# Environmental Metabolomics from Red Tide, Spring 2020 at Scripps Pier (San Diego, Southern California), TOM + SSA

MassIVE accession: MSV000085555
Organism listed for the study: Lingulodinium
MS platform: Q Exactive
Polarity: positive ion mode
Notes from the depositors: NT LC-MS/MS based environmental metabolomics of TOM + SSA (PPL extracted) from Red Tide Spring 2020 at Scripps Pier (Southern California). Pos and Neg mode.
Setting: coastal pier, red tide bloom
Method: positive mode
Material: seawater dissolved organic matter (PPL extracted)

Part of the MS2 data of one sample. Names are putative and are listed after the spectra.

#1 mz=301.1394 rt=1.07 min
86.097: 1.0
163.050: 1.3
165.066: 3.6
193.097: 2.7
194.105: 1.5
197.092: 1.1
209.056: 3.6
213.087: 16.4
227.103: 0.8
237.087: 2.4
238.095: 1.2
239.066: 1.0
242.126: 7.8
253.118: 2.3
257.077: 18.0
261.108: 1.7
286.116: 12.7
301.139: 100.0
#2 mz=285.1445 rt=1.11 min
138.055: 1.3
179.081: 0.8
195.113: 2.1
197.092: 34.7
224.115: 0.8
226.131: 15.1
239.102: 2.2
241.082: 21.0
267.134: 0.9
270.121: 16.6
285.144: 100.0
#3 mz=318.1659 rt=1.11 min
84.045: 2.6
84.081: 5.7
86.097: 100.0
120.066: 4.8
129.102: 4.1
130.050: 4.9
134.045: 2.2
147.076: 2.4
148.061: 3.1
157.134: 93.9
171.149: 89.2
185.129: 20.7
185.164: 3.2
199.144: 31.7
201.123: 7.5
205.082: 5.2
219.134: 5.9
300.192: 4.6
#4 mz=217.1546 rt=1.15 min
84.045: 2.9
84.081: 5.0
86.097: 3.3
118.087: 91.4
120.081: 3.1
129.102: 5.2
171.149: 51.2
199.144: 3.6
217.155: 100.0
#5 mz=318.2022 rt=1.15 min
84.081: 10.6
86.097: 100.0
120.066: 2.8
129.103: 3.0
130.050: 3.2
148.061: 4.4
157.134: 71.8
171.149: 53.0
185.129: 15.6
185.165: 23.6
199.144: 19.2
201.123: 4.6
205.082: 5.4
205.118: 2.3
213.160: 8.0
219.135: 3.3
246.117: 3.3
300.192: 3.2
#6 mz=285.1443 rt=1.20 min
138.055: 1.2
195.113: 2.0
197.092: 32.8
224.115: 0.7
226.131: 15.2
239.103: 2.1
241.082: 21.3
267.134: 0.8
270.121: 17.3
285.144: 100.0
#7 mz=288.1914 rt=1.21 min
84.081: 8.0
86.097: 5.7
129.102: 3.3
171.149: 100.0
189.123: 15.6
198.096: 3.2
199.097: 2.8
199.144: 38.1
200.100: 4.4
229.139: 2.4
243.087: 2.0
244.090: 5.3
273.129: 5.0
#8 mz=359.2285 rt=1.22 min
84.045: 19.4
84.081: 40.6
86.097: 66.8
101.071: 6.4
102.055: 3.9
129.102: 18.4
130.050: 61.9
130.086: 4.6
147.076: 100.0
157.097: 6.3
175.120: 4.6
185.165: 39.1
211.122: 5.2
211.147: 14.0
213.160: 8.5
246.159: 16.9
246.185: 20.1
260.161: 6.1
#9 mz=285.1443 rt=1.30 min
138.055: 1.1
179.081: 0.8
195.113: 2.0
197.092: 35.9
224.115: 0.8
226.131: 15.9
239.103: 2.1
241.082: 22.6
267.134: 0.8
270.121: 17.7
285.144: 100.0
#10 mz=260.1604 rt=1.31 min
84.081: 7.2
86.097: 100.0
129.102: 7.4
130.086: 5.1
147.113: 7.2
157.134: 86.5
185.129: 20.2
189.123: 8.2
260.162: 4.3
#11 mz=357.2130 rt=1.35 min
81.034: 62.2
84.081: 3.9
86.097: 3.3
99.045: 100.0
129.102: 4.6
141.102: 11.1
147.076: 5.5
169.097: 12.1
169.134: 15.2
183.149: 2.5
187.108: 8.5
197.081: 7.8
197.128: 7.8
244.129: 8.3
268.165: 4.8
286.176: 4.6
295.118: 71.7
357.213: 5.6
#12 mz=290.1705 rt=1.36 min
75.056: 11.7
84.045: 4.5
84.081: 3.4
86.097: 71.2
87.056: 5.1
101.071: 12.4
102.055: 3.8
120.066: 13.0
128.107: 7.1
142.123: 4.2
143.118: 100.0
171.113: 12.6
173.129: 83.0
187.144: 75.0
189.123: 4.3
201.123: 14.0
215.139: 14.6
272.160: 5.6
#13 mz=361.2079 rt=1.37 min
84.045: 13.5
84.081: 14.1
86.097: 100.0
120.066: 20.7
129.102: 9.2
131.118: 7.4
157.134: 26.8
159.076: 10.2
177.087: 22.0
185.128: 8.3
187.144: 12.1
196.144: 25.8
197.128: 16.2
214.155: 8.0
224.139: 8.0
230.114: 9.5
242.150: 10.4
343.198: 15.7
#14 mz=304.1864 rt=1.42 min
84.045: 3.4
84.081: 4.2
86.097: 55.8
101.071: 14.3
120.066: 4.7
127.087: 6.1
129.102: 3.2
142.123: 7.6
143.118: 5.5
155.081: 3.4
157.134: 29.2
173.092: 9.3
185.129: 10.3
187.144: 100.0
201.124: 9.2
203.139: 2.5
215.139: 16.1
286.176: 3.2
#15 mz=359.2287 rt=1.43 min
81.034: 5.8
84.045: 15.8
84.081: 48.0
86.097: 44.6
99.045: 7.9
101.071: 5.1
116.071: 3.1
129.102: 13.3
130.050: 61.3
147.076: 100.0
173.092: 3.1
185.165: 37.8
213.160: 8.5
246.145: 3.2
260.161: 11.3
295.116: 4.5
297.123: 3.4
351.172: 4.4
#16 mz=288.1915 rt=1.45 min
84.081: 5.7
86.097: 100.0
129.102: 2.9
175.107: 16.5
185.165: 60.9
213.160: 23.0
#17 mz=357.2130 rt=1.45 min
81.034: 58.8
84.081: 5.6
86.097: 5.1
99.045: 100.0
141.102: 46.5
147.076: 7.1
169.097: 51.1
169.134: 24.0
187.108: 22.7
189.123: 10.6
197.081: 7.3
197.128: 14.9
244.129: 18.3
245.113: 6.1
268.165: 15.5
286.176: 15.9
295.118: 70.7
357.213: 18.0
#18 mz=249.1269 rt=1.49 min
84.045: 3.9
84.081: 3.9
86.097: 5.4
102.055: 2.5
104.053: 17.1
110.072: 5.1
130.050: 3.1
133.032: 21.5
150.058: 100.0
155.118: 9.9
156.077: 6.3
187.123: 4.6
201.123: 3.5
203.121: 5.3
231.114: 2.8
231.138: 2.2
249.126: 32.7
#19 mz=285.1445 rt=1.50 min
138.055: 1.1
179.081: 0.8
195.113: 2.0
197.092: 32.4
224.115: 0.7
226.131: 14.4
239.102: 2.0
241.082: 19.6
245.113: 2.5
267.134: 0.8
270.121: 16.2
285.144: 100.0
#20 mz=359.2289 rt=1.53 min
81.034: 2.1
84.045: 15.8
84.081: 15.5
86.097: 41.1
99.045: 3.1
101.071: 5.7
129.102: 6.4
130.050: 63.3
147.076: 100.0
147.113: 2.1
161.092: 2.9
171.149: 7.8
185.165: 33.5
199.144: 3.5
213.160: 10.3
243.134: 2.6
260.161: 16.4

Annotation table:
1 (301.1394): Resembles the [M+H]+ spectrum of a known compound (CCC=NC1=C(OC)C(=NCC(=O)O)CC(O)(CO)C1, m/z 285.1445); the precursor differs by +O. That gives C13H20N2O6 ([M+H]+). The scaffold is a hypothesis.
Assigned peaks: m/z 301.139 C13H21N2O6+ (precursor); m/z 286.116 C12H18N2O6+•; m/z 257.077 C10H13N2O6+ (C3H8 lost); m/z 242.126 C11H18N2O4+•; m/z 227.103 C10H15N2O4+ (C3H6O2 lost); m/z 213.087 C9H13N2O4+ (C4H8O2 lost); m/z 197.092 C9H13N2O3+ (C4H8O3 lost); m/z 193.097 C10H13N2O2+ (C3H8O4 lost)
2 (285.1445): [M+H]+ of Palythene (C13H20N2O5); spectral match. CC=CNC1=C(OC)C(=NCC(=O)O)CC(O)(CO)C1 The isomer CCC=NC1=C(OC)C(=NCC(=O)O)CC(O)(CO)C1 fits about as well. Belongs to Organic acids and derivatives / Carboxylic acids and derivatives.
Assigned peaks: m/z 285.144 C13H21N2O5+ (precursor); m/z 270.121 C12H18N2O5+•; m/z 267.134 C13H19N2O4+ (H2O lost); m/z 241.082 C10H13N2O5+ (C3H8 lost); m/z 239.102 C11H15N2O4+ (C2H6O lost); m/z 226.131 C11H18N2O3+•; m/z 197.092 C9H13N2O3+ (C4H8O2 lost); m/z 195.113 C10H15N2O2+ (C3H6O3 lost); m/z 179.081 C9H11N2O2+ (C4H10O3 lost); m/z 138.055 C7H8NO2+ (C6H13NO3 lost)
3 (318.1659): Likely formula C13H23N3O6 ([M+H]+, ion C13H24N3O6+). Class: Polypeptides.
Assigned peaks: m/z 219.134 C9H19N2O4+ (C4H5NO2 lost); m/z 205.082 C7H13N2O5+ (C6H11NO lost); m/z 201.123 C9H17N2O3+ (C4H7NO3 lost); m/z 199.144 C10H19N2O2+ (C3H5NO4 lost); m/z 185.129 C9H17N2O2+ (C4H7NO4 lost); m/z 171.149 C9H19N2O+ (C4H5NO5 lost); m/z 157.134 C8H17N2O+ (C5H7NO5 lost); m/z 130.050 C5H8NO3+ (C8H16N2O3 lost); m/z 129.102 C6H13N2O+ (C7H11NO5 lost); m/z 120.066 C4H10NO3+ (C9H14N2O3 lost); m/z 86.097 C5H12N+; m/z 84.081 C5H10N+
4 (217.1546): Likely formula C10H20N2O3 ([M+H]+, ion C10H21N2O3+). Class: Carboxylic acids and derivatives.
Assigned peaks: m/z 217.155 C10H21N2O3+ (precursor); m/z 171.149 C9H19N2O+ (CH2O2 lost); m/z 129.102 C6H13N2O+ (C4H8O2 lost); m/z 118.087 C5H12NO2+ (C5H9NO lost); m/z 84.081 C5H10N+ (C5H11NO3 lost)
5 (318.2022): Likely formula C14H27N3O5 ([M+H]+, ion C14H28N3O5+).
Assigned peaks: m/z 213.160 C11H21N2O2+ (C3H7NO3 lost); m/z 205.082 C7H13N2O5+ (C7H15N lost); m/z 201.123 C9H17N2O3+ (C5H11NO2 lost); m/z 199.144 C10H19N2O2+ (C4H9NO3 lost); m/z 185.165 C10H21N2O+ (C4H7NO4 lost); m/z 185.129 C9H17N2O2+ (C5H11NO3 lost); m/z 171.149 C9H19N2O+ (C5H9NO4 lost); m/z 157.134 C8H17N2O+ (C6H11NO4 lost); m/z 148.061 C5H10NO4+ (C9H18N2O lost); m/z 86.097 C5H12N+; m/z 84.081 C5H10N+
6 (285.1443): [M+H]+, C13H20N2O5, CC=CNC1=C(OC)C(=NCC(=O)O)CC(O)(CO)C1, Palythene [level 2] Could also be CCC=NC1=C(OC)C(=NCC(=O)O)CC(O)(CO)C1. (Organic acids and derivatives > Carboxylic acids and derivatives).
Assigned peaks: m/z 285.144 C13H21N2O5+ (precursor); m/z 270.121 C12H18N2O5+•; m/z 267.134 C13H19N2O4+ (H2O lost); m/z 241.082 C10H13N2O5+ (C3H8 lost); m/z 239.103 C11H15N2O4+ (C2H6O lost); m/z 226.131 C11H18N2O3+•; m/z 197.092 C9H13N2O3+ (C4H8O2 lost); m/z 195.113 C10H15N2O2+ (C3H6O3 lost); m/z 138.055 C7H8NO2+ (C6H13NO3 lost)
7 (288.1914): Likely formula C13H25N3O4 ([M+H]+, ion C13H26N3O4+).
Assigned peaks: m/z 199.144 C10H19N2O2+ (C3H7NO2 lost); m/z 189.123 C8H17N2O3+ (C5H9NO lost); m/z 171.149 C9H19N2O+ (C4H7NO3 lost); m/z 86.097 C5H12N+; m/z 84.081 C5H10N+
8 (359.2285): Likely formula C16H30N4O5 ([M+H]+, ion C16H31N4O5+). Class: Polypeptides.
Assigned peaks: m/z 260.161 C11H22N3O4+ (C5H9NO lost); m/z 246.185 C14H22N4+•; m/z 213.160 C11H21N2O2+ (C5H10N2O3 lost); m/z 185.165 C10H21N2O+ (C6H10N2O4 lost); m/z 175.120 C6H15N4O2+ (C10H16O3 lost); m/z 157.097 C7H13N2O2+; m/z 147.076 C5H11N2O3+; m/z 130.086 C6H12NO2+; m/z 130.050 C5H8NO3+; m/z 129.102 C6H13N2O+; m/z 101.071 C4H9N2O+; m/z 86.097 C5H12N+; m/z 84.081 C5H10N+; m/z 84.045 C4H6NO+
9 (285.1443): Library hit: Palythene; C13H20N2O5; [M+H]+; CC=CNC1=C(OC)C(=NCC(=O)O)CC(O)(CO)C1. Alternative with the same formula: CCC=NC1=C(OC)C(=NCC(=O)O)CC(O)(CO)C1. Compound class: Carboxylic acids and derivatives.
Assigned peaks: m/z 285.144 C13H21N2O5+ (precursor); m/z 270.121 C12H18N2O5+•; m/z 267.134 C13H19N2O4+ (H2O lost); m/z 241.082 C10H13N2O5+ (C3H8 lost); m/z 239.103 C11H15N2O4+ (C2H6O lost); m/z 226.131 C11H18N2O3+•; m/z 197.092 C9H13N2O3+ (C4H8O2 lost); m/z 195.113 C10H15N2O2+ (C3H6O3 lost); m/z 179.081 C9H11N2O2+ (C4H10O3 lost); m/z 138.055 C7H8NO2+ (C6H13NO3 lost)
10 (260.1604): Likely formula C11H21N3O4 ([M+H]+, ion C11H22N3O4+).
Assigned peaks: m/z 260.162 C11H22N3O4+ (precursor); m/z 189.123 C8H17N2O3+ (C3H5NO lost); m/z 185.129 C9H17N2O2+ (C2H5NO2 lost); m/z 157.134 C8H17N2O+ (C3H5NO3 lost); m/z 147.113 C6H15N2O2+ (C5H7NO2 lost); m/z 130.086 C6H12NO2+ (C5H10N2O2 lost); m/z 129.102 C6H13N2O+ (C5H9NO3 lost); m/z 86.097 C5H12N+ (C6H10N2O4 lost); m/z 84.081 C5H10N+ (C6H12N2O4 lost)
11 (357.2130): Likely formula C16H28N4O5 ([M+H]+, ion C16H29N4O5+). Class: Polypeptides.
Assigned peaks: m/z 357.213 C16H29N4O5+ (precursor); m/z 286.176 C13H24N3O4+ (C3H5NO lost); m/z 268.165 C13H22N3O3+ (C3H7NO2 lost); m/z 244.129 C10H18N3O4+ (C6H11NO lost); m/z 197.128 C10H17N2O2+ (C6H12N2O3 lost); m/z 197.081 C10H13O4+ (C6H16N4O lost); m/z 187.108 C8H15N2O3+ (C8H14N2O2 lost); m/z 169.134 C9H17N2O+ (C7H12N2O4 lost); m/z 169.097 C8H13N2O2+ (C8H16N2O3 lost); m/z 147.076 C5H11N2O3+; m/z 141.102 C7H13N2O+; m/z 129.102 C6H13N2O+; m/z 99.045 C5H7O2+; m/z 81.034 C5H5O+
12 (290.1705): Likely formula C12H23N3O5 ([M+H]+, ion C12H24N3O5+).
Assigned peaks: m/z 215.139 C10H19N2O3+ (C2H5NO2 lost); m/z 201.123 C9H17N2O3+ (C3H7NO2 lost); m/z 189.123 C8H17N2O3+ (C4H7NO2 lost); m/z 187.144 C9H19N2O2+ (C3H5NO3 lost); m/z 173.129 C8H17N2O2+ (C4H7NO3 lost); m/z 171.113 C8H15N2O2+ (C4H9NO3 lost); m/z 143.118 C7H15N2O+ (C5H9NO4 lost); m/z 142.123 C8H16NO+ (C4H8N2O4 lost); m/z 128.107 C7H14NO+ (C5H10N2O4 lost); m/z 120.066 C4H10NO3+ (C8H14N2O2 lost); m/z 101.071 C4H9N2O+ (C8H15NO4 lost); m/z 87.056 C3H7N2O+; m/z 86.097 C5H12N+; m/z 84.045 C4H6NO+; m/z 75.056 C2H7N2O+
13 (361.2079): Likely formula C15H28N4O6 ([M+H]+, ion C15H29N4O6+).
Assigned peaks: m/z 343.198 C15H27N4O5+ (H2O lost); m/z 242.150 C11H20N3O3+ (C4H9NO3 lost); m/z 230.114 C9H16N3O4+ (C6H13NO2 lost); m/z 224.139 C11H18N3O2+ (C4H11NO4 lost); m/z 214.155 C10H20N3O2+ (C5H9NO4 lost); m/z 197.128 C10H17N2O2+ (C5H12N2O4 lost); m/z 196.144 C10H18N3O+ (C5H11NO5 lost); m/z 187.144 C9H19N2O2+ (C6H10N2O4 lost); m/z 185.128 C9H17N2O2+ (C6H12N2O4 lost); m/z 177.087 C6H13N2O4+ (C9H16N2O2 lost); m/z 159.076 C6H11N2O3+; m/z 157.134 C8H17N2O+; m/z 131.118 C6H15N2O+; m/z 129.102 C6H13N2O+; m/z 120.066 C4H10NO3+; m/z 86.097 C5H12N+; m/z 84.081 C5H10N+; m/z 84.045 C4H6NO+
14 (304.1864): Likely formula C13H25N3O5 ([M+H]+, ion C13H26N3O5+). Class: Polypeptides.
Assigned peaks: m/z 215.139 C10H19N2O3+ (C3H7NO2 lost); m/z 201.124 C9H17N2O3+ (C4H9NO2 lost); m/z 187.144 C9H19N2O2+ (C4H7NO3 lost); m/z 185.129 C9H17N2O2+ (C4H9NO3 lost); m/z 173.092 C7H13N2O3+ (C6H13NO2 lost); m/z 157.134 C8H17N2O+ (C5H9NO4 lost); m/z 143.118 C7H15N2O+ (C6H11NO4 lost); m/z 142.123 C8H16NO+ (C5H10N2O4 lost); m/z 127.087 C6H11N2O+ (C7H15NO4 lost); m/z 120.066 C4H10NO3+ (C9H16N2O2 lost); m/z 101.071 C4H9N2O+; m/z 86.097 C5H12N+; m/z 84.081 C5H10N+
Possible structures for C13H25N3O5 [M+H]+ (probability): Leu-Ala-Thr, CC(C)CC(N)C(=O)NC(C)C(=O)NC(C(=O)O)C(C)O 0.11; not listed 0.89
15 (359.2287): Likely formula C16H30N4O5 ([M+H]+, ion C16H31N4O5+). Class: Polypeptides.
Assigned peaks: m/z 260.161 C11H22N3O4+ (C5H9NO lost); m/z 213.160 C11H21N2O2+ (C5H10N2O3 lost); m/z 185.165 C10H21N2O+ (C6H10N2O4 lost); m/z 147.076 C5H11N2O3+; m/z 130.050 C5H8NO3+; m/z 129.102 C6H13N2O+; m/z 101.071 C4H9N2O+; m/z 99.045 C5H7O2+; m/z 86.097 C5H12N+; m/z 84.081 C5H10N+; m/z 84.045 C4H6NO+; m/z 81.034 C5H5O+
16 (288.1915): Likely formula C13H25N3O4 ([M+H]+, ion C13H26N3O4+). Class: Polypeptides.
Assigned peaks: m/z 213.160 C11H21N2O2+ (C2H5NO2 lost); m/z 185.165 C10H21N2O+ (C3H5NO3 lost); m/z 175.107 C7H15N2O3+ (C6H11NO lost); m/z 86.097 C5H12N+; m/z 84.081 C5H10N+
17 (357.2130): Likely formula C16H28N4O5 ([M+H]+, ion C16H29N4O5+). Class: Polypeptides.
Assigned peaks: m/z 357.213 C16H29N4O5+ (precursor); m/z 286.176 C13H24N3O4+ (C3H5NO lost); m/z 268.165 C13H22N3O3+ (C3H7NO2 lost); m/z 245.113 C10H17N2O5+ (C6H12N2 lost); m/z 244.129 C10H18N3O4+ (C6H11NO lost); m/z 197.128 C10H17N2O2+ (C6H12N2O3 lost); m/z 197.081 C10H13O4+ (C6H16N4O lost); m/z 189.123 C8H17N2O3+ (C8H12N2O2 lost); m/z 187.108 C8H15N2O3+ (C8H14N2O2 lost); m/z 169.134 C9H17N2O+ (C7H12N2O4 lost); m/z 169.097 C8H13N2O2+ (C8H16N2O3 lost); m/z 147.076 C5H11N2O3+; m/z 141.102 C7H13N2O+; m/z 99.045 C5H7O2+; m/z 86.097 C5H12N+; m/z 84.081 C5H10N+; m/z 81.034 C5H5O+
18 (249.1269): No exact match. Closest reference: Glycyl-dl-methionine, CSCCC(NC(=O)CN)C(=O)O ([M+H]+ 207.0798), shifted by +42.0470 (+C3H6). Formula C10H20N2O3S, [M+H]+. Treat the relationship as a lead only.
Assigned peaks: m/z 249.126 C10H21N2O3S+ (precursor); m/z 203.121 C9H19N2OS+ (CH2O2 lost); m/z 201.123 C9H17N2O3+ (CH4S lost); m/z 155.118 C8H15N2O+ (C2H6O2S lost); m/z 150.058 C5H12NO2S+ (C5H9NO lost); m/z 133.032 C5H9O2S+ (C5H12N2O lost); m/z 130.050 C5H8NO3+ (C5H13NS lost); m/z 104.053 C4H10NS+ (C6H11NO3 lost); m/z 102.055 C4H8NO2+ (C6H13NOS lost); m/z 86.097 C5H12N+ (C5H9NO3S lost); m/z 84.081 C5H10N+ (C5H11NO3S lost); m/z 84.045 C4H6NO+ (C6H15NO2S lost)
19 (285.1445): Putatively Palythene (C13H20N2O5, [M+H]+): CC=CNC1=C(OC)C(=NCC(=O)O)CC(O)(CO)C1 Alternative with the same formula: CCC=NC1=C(OC)C(=NCC(=O)O)CC(O)(CO)C1. (Organic acids and derivatives / Carboxylic acids and derivatives).
Assigned peaks: m/z 285.144 C13H21N2O5+ (precursor); m/z 270.121 C12H18N2O5+•; m/z 267.134 C13H19N2O4+ (H2O lost); m/z 241.082 C10H13N2O5+ (C3H8 lost); m/z 239.102 C11H15N2O4+ (C2H6O lost); m/z 226.131 C11H18N2O3+•; m/z 197.092 C9H13N2O3+ (C4H8O2 lost); m/z 195.113 C10H15N2O2+ (C3H6O3 lost); m/z 179.081 C9H11N2O2+ (C4H10O3 lost); m/z 138.055 C7H8NO2+ (C6H13NO3 lost)
20 (359.2289): Likely formula C16H30N4O5 ([M+H]+, ion C16H31N4O5+). Class: Polypeptides.
Assigned peaks: m/z 260.161 C11H22N3O4+ (C5H9NO lost); m/z 213.160 C11H21N2O2+ (C5H10N2O3 lost); m/z 185.165 C10H21N2O+ (C6H10N2O4 lost); m/z 171.149 C9H19N2O+ (C7H12N2O4 lost); m/z 147.076 C5H11N2O3+; m/z 130.050 C5H8NO3+; m/z 129.102 C6H13N2O+; m/z 101.071 C4H9N2O+; m/z 86.097 C5H12N+; m/z 84.081 C5H10N+; m/z 84.045 C4H6NO+
